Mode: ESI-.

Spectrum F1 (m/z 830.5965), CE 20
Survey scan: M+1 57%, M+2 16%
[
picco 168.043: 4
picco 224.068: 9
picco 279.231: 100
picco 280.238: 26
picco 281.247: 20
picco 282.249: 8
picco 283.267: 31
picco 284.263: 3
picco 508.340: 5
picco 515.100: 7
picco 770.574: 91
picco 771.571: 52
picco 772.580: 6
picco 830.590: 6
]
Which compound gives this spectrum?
Fragments are those of a phosphatidylcholine. Mass fits PC 36:2, C44H84NO8P, as [M+HCOO]-. It comes off at 4.6 min.
Peak formulas, by exact mass: 224.068 = C7H15NO5P-; 279.231 = C18H31O2-; 281.247 = C18H33O2-; 508.340 = C25H51NO7P-; 830.590 = C45H85NO10P- (precursor)

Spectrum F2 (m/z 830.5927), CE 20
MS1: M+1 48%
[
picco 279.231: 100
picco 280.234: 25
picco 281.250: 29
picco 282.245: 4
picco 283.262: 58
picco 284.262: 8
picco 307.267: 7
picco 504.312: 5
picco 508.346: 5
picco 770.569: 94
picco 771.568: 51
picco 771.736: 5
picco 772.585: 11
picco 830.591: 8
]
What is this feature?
PC 36:2, C44H84NO8P, [M+HCOO]-; phosphatidylcholine by its class-specific fragments. Only the total of carbons and double bonds is known. It comes off at 4.6 min.
Peak formulas, by exact mass: 279.231 = C18H31O2-; 281.250 = C18H33O2-; 283.262 = C18H35O2-; 504.312 = C25H47NO7P-; 770.569 = C43H81NO8P- (C2H4O2 lost); 772.585 = C43H83NO8P- (C2H2O2 lost); 830.591 = C45H85NO10P- (precursor)

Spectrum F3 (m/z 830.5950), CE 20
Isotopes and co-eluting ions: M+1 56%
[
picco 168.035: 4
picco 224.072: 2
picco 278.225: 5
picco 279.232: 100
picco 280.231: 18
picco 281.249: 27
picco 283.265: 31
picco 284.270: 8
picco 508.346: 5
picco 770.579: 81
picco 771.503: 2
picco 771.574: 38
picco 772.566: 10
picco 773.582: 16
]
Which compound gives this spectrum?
C45H85NO10P-; most likely C44H84NO8P as [M+HCOO]-. No structure assigned. Class: Glycerophospholipids. Estimated probability 0.99. It comes off at 4.6 min.
Peak formulas, by exact mass: 279.232 = C18H31O2-; 281.249 = C18H33O2-; 283.265 = C18H35O2-

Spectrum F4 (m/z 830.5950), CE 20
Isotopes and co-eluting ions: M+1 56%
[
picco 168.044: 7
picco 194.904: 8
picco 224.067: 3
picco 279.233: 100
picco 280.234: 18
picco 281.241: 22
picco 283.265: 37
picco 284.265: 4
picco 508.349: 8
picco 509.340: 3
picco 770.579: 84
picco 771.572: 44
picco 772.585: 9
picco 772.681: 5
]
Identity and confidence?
C45H85NO10P-; most likely C44H84NO8P as [M+HCOO]-. No structure assigned. Class: Glycerophospholipids. Estimated probability 0.99. It comes off at 4.7 min.
Peak formulas, by exact mass: 168.044 = C4H11NO4P-; 279.233 = C18H31O2-; 283.265 = C18H35O2-; 772.585 = C43H83NO8P- (C2H2O2 lost)

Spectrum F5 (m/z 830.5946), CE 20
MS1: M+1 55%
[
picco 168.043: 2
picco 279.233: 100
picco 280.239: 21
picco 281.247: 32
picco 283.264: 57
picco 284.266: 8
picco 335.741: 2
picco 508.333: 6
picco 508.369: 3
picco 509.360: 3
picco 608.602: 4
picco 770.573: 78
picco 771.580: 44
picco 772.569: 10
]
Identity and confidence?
Level 3: PC 36:2 | C44H84NO8P | [M+HCOO]-. It comes off at 4.7 min.
Peak formulas, by exact mass: 279.233 = C18H31O2-; 281.247 = C18H33O2-; 283.264 = C18H35O2-; 770.573 = C43H81NO8P- (C2H4O2 lost)

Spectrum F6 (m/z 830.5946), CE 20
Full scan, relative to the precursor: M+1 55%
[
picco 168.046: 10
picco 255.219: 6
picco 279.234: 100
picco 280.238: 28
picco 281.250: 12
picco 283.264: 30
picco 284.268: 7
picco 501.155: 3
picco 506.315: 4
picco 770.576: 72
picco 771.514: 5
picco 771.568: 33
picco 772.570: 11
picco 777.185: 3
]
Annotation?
[M+HCOO]- of PC 36:2, C44H84NO8P (rule-based lipid annotation). It comes off at 4.7 min.
Peak formulas, by exact mass: 168.046 = C11H6NO-; 279.234 = C18H31O2-; 281.250 = C18H33O2-; 283.264 = C18H35O2-; 771.514 = C42H76O10P- (C3H9N lost)

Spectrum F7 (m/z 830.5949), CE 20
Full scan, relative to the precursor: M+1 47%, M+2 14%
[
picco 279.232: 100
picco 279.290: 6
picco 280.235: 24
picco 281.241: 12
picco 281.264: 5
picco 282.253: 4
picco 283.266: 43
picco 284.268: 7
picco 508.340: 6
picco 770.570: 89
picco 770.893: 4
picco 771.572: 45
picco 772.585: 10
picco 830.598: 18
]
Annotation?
phosphatidylcholine; PC 18:0_18:2; C44H84NO8P; [M+HCOO]-. Chain lengths come from the fragments; sn-positions and double-bond positions are open. It comes off at 4.7 min.
Peak formulas, by exact mass: 279.232 = C18H31O2-; 283.266 = C18H35O2-; 508.340 = C25H51NO7P-; 770.570 = C43H81NO8P- (C2H4O2 lost); 772.585 = C43H83NO8P- (C2H2O2 lost); 830.598 = C45H85NO10P- (precursor)

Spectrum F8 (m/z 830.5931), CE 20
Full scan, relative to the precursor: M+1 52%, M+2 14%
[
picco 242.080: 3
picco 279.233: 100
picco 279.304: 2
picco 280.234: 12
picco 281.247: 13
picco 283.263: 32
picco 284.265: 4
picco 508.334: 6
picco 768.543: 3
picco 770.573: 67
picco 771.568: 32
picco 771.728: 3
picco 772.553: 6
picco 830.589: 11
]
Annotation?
phosphatidylcholine; PC 36:2; C44H84NO8P; [M+HCOO]-. It comes off at 4.7 min.
Peak formulas, by exact mass: 279.233 = C18H31O2-; 281.247 = C18H33O2-; 283.263 = C18H35O2-; 770.573 = C43H81NO8P- (C2H4O2 lost); 772.553 = C42H79NO9P- (C3H6O lost); 830.589 = C45H85NO10P- (precursor)

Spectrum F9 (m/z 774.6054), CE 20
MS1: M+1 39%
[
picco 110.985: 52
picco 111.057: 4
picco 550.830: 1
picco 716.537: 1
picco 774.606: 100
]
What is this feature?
No annotation. It comes off at 4.7 min.

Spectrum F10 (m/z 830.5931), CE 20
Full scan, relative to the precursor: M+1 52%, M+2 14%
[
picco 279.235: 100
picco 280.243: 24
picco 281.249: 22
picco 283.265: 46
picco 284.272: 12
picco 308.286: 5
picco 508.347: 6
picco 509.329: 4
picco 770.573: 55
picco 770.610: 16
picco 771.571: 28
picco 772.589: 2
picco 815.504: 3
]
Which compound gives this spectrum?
[M+HCOO]- of PC 36:2, C44H84NO8P (rule-based lipid annotation). Sum composition; the individual chains are not resolved. It comes off at 4.7 min.
Peak formulas, by exact mass: 281.249 = C18H33O2-; 283.265 = C18H35O2-; 770.573 = C43H81NO8P- (C2H4O2 lost)

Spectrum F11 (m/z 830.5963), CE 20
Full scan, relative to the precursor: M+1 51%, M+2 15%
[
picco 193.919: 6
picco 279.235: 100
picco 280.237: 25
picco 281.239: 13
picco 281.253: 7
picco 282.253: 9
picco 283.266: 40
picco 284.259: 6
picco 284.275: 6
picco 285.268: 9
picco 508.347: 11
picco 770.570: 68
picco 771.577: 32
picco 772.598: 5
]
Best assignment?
PC 18:0_18:2, C44H84NO8P, [M+HCOO]-; phosphatidylcholine by its class-specific fragments. It comes off at 4.7 min.
Peak formulas, by exact mass: 283.266 = C18H35O2-; 284.259 = C17H34NO2-; 770.570 = C43H81NO8P- (C2H4O2 lost)

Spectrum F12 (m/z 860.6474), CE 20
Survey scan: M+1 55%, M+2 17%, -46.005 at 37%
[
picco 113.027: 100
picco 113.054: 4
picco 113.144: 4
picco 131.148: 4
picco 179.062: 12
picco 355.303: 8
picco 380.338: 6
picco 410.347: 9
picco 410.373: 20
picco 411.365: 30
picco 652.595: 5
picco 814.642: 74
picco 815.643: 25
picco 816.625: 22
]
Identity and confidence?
Ion formula C47H90NO12-; adduct and structure open. Class: Sphingolipids. Estimated probability 1.00. It comes off at 4.8 min.
Peak formulas, by exact mass: 355.303 = C25H39O-; 411.365 = C29H47O-; 814.642 = C46H88NO10- (CH2O2 lost); 816.625 = C45H86NO11- (C2H4O lost)

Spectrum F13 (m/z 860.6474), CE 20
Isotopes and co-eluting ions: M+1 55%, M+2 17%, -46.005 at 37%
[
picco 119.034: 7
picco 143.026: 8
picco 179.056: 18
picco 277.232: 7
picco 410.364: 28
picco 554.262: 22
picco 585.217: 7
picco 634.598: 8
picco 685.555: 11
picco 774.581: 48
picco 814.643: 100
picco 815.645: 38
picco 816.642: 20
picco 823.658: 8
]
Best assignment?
Ion formula C47H90NO12-; adduct and structure open. Class: Sphingolipids. Estimated probability 0.99. It comes off at 4.8 min.
Peak formulas, by exact mass: 119.034 = C4H7O4-; 179.056 = C6H11O6-; 410.364 = C25H48NO3-; 814.643 = C46H88NO10- (CH2O2 lost)

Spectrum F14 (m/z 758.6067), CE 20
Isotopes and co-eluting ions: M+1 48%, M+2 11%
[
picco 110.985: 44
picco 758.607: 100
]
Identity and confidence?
Formula only (level 4): ion C43H85NO7P-; adduct uncertain. It comes off at 4.9 min.
Peak formulas, by exact mass: 110.985 = CH4O4P-; 758.607 = C43H85NO7P- (precursor)

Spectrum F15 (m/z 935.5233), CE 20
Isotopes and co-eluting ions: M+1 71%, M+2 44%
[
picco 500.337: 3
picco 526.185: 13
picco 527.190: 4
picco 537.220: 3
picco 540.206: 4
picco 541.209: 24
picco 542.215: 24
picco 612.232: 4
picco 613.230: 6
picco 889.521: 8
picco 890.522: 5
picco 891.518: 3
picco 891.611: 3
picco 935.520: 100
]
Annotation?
Unassigned. It comes off at 5.0 min.

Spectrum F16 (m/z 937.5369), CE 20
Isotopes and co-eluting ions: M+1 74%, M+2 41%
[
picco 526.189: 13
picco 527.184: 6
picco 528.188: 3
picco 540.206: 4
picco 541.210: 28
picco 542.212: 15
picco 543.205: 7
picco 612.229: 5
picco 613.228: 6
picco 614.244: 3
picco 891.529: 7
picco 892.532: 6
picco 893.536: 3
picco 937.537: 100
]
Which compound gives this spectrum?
Unknown. It comes off at 5.2 min.

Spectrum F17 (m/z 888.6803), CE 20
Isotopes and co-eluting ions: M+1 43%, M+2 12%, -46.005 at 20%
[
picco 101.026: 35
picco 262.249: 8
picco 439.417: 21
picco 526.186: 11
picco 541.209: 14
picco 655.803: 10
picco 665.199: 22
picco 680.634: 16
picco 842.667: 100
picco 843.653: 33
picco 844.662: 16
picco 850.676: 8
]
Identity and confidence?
Ion formula C49H94NO12-; adduct and structure open. Class: Sphingolipids. Estimated probability 0.97. It comes off at 5.3 min.
Peak formulas, by exact mass: 439.417 = C28H55O3-; 680.634 = C46H82NO2-; 842.667 = C48H92NO10- (CH2O2 lost); 843.653 = C48H91O11- (CH3NO lost)

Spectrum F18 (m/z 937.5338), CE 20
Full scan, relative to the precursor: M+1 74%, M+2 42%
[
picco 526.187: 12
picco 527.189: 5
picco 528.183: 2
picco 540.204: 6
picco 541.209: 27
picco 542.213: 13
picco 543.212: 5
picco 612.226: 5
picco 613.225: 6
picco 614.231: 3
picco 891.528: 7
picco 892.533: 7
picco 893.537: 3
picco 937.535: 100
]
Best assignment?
Unassigned. It comes off at 5.3 min.

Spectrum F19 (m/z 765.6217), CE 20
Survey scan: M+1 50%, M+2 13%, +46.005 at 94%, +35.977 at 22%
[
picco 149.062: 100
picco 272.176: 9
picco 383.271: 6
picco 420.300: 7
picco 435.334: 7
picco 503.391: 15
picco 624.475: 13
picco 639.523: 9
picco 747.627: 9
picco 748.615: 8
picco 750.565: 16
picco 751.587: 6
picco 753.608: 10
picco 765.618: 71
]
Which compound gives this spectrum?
No annotation. It comes off at 5.5 min.

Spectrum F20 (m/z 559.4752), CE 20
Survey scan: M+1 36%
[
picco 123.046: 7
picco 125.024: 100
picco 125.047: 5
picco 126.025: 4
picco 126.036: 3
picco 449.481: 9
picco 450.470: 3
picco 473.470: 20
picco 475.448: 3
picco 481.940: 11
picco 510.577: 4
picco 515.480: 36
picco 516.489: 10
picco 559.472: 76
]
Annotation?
C36H63O4-; most likely C36H64O4 as [M-H]-. No structure assigned. Estimated probability 0.93. It comes off at 5.5 min.
Peak formulas, by exact mass: 123.046 = C7H7O2-; 125.024 = C6H5O3-; 473.470 = C33H61O- (C3H2O3 lost); 515.480 = C35H63O2- (CO2 lost); 559.472 = C36H63O4- (precursor)
Possible structures for C36H64O4 [M-H]- (probability): CCCCCCCCCCCCCCCCCCCCCCCCCCCCCC(=O)c1c(O)cc(O)cc1O (in silico) (0.12); none of these (0.88)

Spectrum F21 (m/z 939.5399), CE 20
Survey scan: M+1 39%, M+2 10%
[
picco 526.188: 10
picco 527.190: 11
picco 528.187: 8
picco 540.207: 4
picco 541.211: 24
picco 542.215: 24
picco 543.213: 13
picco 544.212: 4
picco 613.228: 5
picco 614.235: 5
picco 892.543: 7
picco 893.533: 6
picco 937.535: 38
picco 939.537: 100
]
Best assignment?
Not annotated. It comes off at 5.6 min.

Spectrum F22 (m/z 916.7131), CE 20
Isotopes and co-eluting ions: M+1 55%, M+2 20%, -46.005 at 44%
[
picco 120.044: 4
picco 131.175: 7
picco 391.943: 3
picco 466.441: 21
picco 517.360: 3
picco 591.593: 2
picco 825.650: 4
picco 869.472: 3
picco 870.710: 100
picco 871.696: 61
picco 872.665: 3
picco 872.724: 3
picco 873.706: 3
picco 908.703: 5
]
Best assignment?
Ion formula C51H98NO12-; adduct and structure open. Class: Sphingolipids. Estimated probability 1.00. It comes off at 5.8 min.
Peak formulas, by exact mass: 466.441 = C33H56N-; 870.710 = C50H96NO10- (CH2O2 lost)

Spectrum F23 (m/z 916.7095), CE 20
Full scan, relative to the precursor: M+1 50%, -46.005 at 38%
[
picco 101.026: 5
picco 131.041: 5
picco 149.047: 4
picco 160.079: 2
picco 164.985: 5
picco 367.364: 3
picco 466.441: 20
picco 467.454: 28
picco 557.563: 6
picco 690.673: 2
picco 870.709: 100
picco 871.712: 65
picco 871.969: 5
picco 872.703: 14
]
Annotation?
Ion formula C51H98NO12-; adduct and structure open. Class: Sphingolipids. Estimated probability 0.94. It comes off at 5.8 min.
Peak formulas, by exact mass: 466.441 = C33H56N-; 557.563 = C39H73O-; 870.709 = C50H96NO10- (CH2O2 lost)

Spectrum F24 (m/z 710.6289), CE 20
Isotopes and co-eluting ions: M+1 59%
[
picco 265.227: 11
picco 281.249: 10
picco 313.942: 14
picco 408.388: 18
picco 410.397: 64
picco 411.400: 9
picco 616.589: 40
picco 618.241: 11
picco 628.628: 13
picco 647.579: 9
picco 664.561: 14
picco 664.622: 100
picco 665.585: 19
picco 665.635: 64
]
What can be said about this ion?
Ion formula C43H84NO6-; adduct and structure open. Class: Sphingolipids. Estimated probability 1.00. It comes off at 6.0 min.
Peak formulas, by exact mass: 281.249 = C18H33O2-; 410.397 = C26H52NO2-; 616.589 = C37H78NO5- (C6H6O lost); 628.628 = C39H82NO4- (C4H2O2 lost); 664.622 = C42H82NO4- (CH2O2 lost)

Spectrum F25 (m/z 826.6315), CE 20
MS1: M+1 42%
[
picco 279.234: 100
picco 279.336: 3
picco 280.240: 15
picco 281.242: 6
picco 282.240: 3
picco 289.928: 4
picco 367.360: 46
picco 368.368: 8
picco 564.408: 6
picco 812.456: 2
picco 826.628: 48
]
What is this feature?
Lipid: PE 18:2_24:0 (C47H90NO8P, [M-H]-). It comes off at 6.0 min.
Peak formulas, by exact mass: 279.234 = C18H31O2-; 367.360 = C24H47O2-; 826.628 = C47H89NO8P- (precursor)

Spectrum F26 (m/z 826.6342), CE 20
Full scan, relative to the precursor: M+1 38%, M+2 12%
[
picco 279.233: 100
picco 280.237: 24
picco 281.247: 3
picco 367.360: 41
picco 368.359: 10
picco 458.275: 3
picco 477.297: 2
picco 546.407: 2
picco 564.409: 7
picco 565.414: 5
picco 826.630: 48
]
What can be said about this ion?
Ion formula C47H89NO8P-; adduct and structure open. Class: Glycerophospholipids. Estimated probability 1.00. It comes off at 6.1 min.
Peak formulas, by exact mass: 279.233 = C18H31O2-; 367.360 = C24H47O2-; 826.630 = C47H89NO8P- (precursor)

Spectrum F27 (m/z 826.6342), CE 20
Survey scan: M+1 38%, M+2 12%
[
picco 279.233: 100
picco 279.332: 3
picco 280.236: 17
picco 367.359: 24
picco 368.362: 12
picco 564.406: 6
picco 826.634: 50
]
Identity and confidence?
C47H89NO8P-; most likely C47H90NO8P as [M-H]-. No structure assigned. Class: Glycerophospholipids. Estimated probability 1.00. It comes off at 6.1 min.
Peak formulas, by exact mass: 279.233 = C18H31O2-; 367.359 = C24H47O2-; 564.406 = C29H59NO7P-; 826.634 = C47H89NO8P- (precursor)

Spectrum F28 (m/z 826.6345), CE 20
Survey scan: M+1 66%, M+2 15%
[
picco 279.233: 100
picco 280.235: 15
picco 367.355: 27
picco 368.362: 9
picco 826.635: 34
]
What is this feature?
Ion formula C47H89NO8P-; adduct and structure open. Class: Glycerophospholipids. Estimated probability 1.00. It comes off at 6.1 min.
Peak formulas, by exact mass: 279.233 = C18H31O2-; 367.355 = C24H47O2-; 826.635 = C47H89NO8P- (precursor)

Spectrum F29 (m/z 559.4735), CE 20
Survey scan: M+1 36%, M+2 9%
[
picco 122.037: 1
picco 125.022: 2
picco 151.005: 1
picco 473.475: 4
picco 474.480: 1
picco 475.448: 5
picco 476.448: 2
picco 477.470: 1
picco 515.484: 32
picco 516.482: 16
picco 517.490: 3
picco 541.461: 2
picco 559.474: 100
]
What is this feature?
C36H63O4-; most likely C36H64O4 as [M-H]-. No structure assigned. Class: Organooxygen compounds. Estimated probability 0.99. It comes off at 6.1 min.
Peak formulas, by exact mass: 473.475 = C33H61O- (C3H2O3 lost); 475.448 = C32H59O2- (C4H4O2 lost); 515.484 = C35H63O2- (CO2 lost); 541.461 = C36H61O3- (H2O lost); 559.474 = C36H63O4- (precursor)

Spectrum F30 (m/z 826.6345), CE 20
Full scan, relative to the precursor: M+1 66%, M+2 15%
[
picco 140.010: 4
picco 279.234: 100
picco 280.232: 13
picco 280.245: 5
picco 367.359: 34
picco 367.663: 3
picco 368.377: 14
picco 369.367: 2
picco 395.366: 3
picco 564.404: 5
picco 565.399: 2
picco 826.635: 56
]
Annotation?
Ion formula C47H89NO8P-; adduct and structure open. Class: Glycerophospholipids. Estimated probability 1.00. It comes off at 6.1 min.
Peak formulas, by exact mass: 279.234 = C18H31O2-; 367.359 = C24H47O2-; 564.404 = C29H59NO7P-; 826.635 = C47H89NO8P- (precursor)

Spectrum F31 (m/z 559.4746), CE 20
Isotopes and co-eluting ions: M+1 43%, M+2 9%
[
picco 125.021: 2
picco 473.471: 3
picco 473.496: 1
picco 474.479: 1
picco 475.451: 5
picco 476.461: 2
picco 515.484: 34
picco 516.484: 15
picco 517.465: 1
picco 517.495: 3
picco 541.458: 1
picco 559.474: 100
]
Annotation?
C36H63O4-; most likely C36H64O4 as [M-H]-. No structure assigned. Class: Organooxygen compounds. Estimated probability 0.99. It comes off at 6.1 min.
Peak formulas, by exact mass: 473.471 = C33H61O- (C3H2O3 lost); 475.451 = C32H59O2- (C4H4O2 lost); 515.484 = C35H63O2- (CO2 lost); 559.474 = C36H63O4- (precursor)

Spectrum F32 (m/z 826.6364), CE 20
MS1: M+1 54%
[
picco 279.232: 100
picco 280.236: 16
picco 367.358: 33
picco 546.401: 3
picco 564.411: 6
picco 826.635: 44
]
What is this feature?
[M-H]- of PE 18:2_24:0, C47H90NO8P (rule-based lipid annotation). It comes off at 6.1 min.
Peak formulas, by exact mass: 279.232 = C18H31O2-; 367.358 = C24H47O2-; 826.635 = C47H89NO8P- (precursor)

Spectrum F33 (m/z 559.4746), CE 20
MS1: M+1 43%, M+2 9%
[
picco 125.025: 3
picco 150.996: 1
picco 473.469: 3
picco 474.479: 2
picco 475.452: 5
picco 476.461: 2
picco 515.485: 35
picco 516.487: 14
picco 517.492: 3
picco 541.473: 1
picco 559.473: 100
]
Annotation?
C36H63O4-; most likely C36H64O4 as [M-H]-. No structure assigned. Class: Organooxygen compounds. Estimated probability 0.99. It comes off at 6.1 min.
Peak formulas, by exact mass: 125.025 = C6H5O3-; 473.469 = C33H61O- (C3H2O3 lost); 475.452 = C32H59O2- (C4H4O2 lost); 515.485 = C35H63O2- (CO2 lost); 559.473 = C36H63O4- (precursor)

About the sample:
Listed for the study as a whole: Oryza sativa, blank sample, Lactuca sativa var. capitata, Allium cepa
MS platform: Waters Xevo G2 Q-Tof
This injection: tissue: leaf, stem; growth med: soil (promix and vermiculite); organism: Corchorus olitorius
Title: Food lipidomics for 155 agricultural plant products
